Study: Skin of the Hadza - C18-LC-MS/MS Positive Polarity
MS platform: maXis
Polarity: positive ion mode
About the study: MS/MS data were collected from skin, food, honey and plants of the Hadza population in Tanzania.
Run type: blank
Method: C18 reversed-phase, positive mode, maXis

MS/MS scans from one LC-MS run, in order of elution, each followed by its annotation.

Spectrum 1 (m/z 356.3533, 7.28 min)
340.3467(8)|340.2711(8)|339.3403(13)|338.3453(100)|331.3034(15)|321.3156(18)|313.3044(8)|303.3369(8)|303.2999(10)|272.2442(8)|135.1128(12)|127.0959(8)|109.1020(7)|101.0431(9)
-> The ion is C22H46NO2+. Estimated probability 0.98.

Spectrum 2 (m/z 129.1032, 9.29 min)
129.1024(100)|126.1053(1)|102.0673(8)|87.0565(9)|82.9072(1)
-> Ion C6H13N2O+, likely [M+H]+ of C6H12N2O; structure open. Estimated probability 0.92.

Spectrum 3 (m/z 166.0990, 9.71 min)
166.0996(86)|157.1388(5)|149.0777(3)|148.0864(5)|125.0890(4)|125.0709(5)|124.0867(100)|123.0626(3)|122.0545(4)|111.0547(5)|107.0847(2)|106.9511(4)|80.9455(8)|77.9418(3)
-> Ion C8H12N3O+, likely [M+H]+ of C8H11N3O; structure open. Estimated probability 0.97.
Ranked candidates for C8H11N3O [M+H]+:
  N-(4,6-dimethylpyrimidin-2-yl)acetamide, CC(=O)Nc1nc(C)cc(C)n1, p=5%
  N-(2,5-dimethylpyrimidin-4-yl)acetamide, CC(=O)Nc1nc(C)ncc1C (in silico), p=5%
  something else, p=90%
